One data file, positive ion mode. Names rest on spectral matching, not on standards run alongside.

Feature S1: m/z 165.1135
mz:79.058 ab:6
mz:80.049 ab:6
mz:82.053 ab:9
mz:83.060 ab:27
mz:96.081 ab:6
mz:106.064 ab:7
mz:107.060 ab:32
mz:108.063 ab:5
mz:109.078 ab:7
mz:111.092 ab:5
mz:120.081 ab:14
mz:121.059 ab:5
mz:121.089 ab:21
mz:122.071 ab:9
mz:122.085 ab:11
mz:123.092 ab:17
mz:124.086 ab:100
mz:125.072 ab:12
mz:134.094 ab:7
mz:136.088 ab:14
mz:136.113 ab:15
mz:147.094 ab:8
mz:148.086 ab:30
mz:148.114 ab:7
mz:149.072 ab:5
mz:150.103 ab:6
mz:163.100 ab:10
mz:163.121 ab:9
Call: Composition C8H13N4+; not identified further. Estimated probability 0.95. It comes off at 12.2 min.
Peaks: 148.086 C8H10N3+ (NH3 lost) | 124.086 C6H10N3+ (C2H3N lost) | 123.092 C7H11N2+ (CH2N2 lost) | 122.071 C6H8N3+ (C2H5N lost) | 111.092 C6H11N2+ (C2H2N2 lost) | 107.060 C6H7N2+ (C2H6N2 lost) | 106.064 C7H8N+ (CH5N3 lost) | 96.081 C6H10N+ (C2H3N3 lost) | 83.060 C4H7N2+ (C4H6N2 lost) | 80.049 C5H6N+ (C3H7N3 lost)

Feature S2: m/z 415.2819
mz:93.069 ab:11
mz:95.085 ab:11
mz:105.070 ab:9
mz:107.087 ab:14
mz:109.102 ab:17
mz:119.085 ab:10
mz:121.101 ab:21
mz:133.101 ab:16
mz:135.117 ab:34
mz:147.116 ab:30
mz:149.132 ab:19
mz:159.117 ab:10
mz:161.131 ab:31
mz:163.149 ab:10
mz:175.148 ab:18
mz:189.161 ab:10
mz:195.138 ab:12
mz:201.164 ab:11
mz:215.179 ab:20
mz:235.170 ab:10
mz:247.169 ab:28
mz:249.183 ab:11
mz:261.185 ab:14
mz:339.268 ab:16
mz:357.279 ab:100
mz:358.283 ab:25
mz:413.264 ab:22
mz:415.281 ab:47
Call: Deoxycholic acid, C24H40O4, [M+Na]+, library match (level 2). SMILES C1CC2CC(O)CCC2(C)C2CC(O)C3(C)C(C(C)CCC(=O)O)CCC3C12 Could also be CC(CCC(=O)O)C1CCC2C3CCC4C(O)C(O)CCC4(C)C3CCC12C. It comes off at 6.0 min.
Peaks: 415.281 C24H40NaO4+ precursor | 357.279 C24H37O2+ (H3NaO2 lost) | 339.268 C24H35O+ (H5NaO3 lost) | 261.185 C17H25O2+ | 247.169 C16H23O2+ | 235.170 C15H23O2+ | 215.179 C16H23+ | 201.164 C15H21+ | 195.138 C12H19O2+ | 175.148 C13H19+ | 163.149 C12H19+ | 159.117 C12H15+ | 149.132 C11H17+ | 147.116 C11H15+ | 135.117 C10H15+ | 133.101 C10H13+ | 121.101 C9H13+ | 119.085 C9H11+ | 109.102 C8H13+ | 105.070 C8H9+ | 95.085 C7H11+

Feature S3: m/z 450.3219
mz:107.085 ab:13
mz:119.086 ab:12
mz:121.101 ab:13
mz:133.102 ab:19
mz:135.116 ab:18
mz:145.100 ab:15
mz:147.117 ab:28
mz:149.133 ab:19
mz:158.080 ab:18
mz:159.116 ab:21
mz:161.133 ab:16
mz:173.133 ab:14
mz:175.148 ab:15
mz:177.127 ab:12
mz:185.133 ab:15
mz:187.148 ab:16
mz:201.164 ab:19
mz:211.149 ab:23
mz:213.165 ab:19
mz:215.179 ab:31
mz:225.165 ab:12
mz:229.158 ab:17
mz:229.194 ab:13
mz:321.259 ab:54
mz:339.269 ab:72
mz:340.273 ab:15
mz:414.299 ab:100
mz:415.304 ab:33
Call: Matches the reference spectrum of glycodeoxycholic acid. Formula C26H43NO5, ion [M+H]+, structure CC(CCC(=O)NCC(=O)O)C1CCC2C3CCC4CC(O)CCC4(C)C3CC(O)C12C. It comes off at 5.8 min.
Peaks: 414.299 C26H40NO3+ (2 H2O lost) | 339.269 C24H35O+ | 321.259 C24H33+ | 229.194 C17H25+ | 229.158 C16H21O+ | 225.165 C17H21+ | 215.179 C16H23+ | 201.164 C15H21+ | 187.148 C14H19+ | 185.133 C14H17+ | 177.127 C12H17O+ | 175.148 C13H19+ | 173.133 C13H17+ | 161.133 C12H17+ | 159.116 C12H15+ | 149.133 C11H17+ | 147.117 C11H15+ | 145.100 C11H13+ | 135.116 C10H15+ | 121.101 C9H13+ | 119.086 C9H11+ | 107.085 C8H11+

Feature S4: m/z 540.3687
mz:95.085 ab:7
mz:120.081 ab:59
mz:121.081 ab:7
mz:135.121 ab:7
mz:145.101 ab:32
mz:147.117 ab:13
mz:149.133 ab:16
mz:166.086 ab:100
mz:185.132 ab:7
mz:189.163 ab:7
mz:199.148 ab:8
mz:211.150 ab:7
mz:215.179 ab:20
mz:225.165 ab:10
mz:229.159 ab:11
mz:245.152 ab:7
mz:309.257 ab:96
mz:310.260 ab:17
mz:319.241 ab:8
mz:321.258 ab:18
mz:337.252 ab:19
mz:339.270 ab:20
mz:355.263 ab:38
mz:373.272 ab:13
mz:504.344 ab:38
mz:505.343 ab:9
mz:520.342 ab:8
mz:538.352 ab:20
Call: Formula C33H49NO5, ion [M+H]+. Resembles Phenylalanine conjugated chenodeoxycholic acid (OC(=O)C(Cc1ccccc1)NC(=O)CCC(C)C1CCC2C3C(O)CC4CC(O)CCC4(C)C3CCC12C) but not peak for peak; possibly an isomer. Ambiguous: Phe-DCA (CC(CCC(=O)NC(Cc1ccccc1)C(=O)O)C1CCC2C3CCC4CC(O)CCC4(C)C3CC(O)C12C) fits too. It comes off at 6.3 min.
Peaks: 321.258 C24H33+ | 229.159 C16H21O+ | 225.165 C17H21+ | 215.179 C16H23+ | 199.148 C15H19+ | 189.163 C14H21+ | 185.132 C14H17+ | 166.086 C9H12NO2+ | 149.133 C11H17+ | 147.117 C11H15+ | 145.101 C11H13+ | 120.081 C8H10N+ | 95.085 C7H11+

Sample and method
Organism: Acinonyx jubatus
Mass spectrometer: maXis
Sample metadata: treatment: diet change to new meat diet; time: DAY 2; material: feces; health: healthy; method: C18 positive ESI maXis
Title: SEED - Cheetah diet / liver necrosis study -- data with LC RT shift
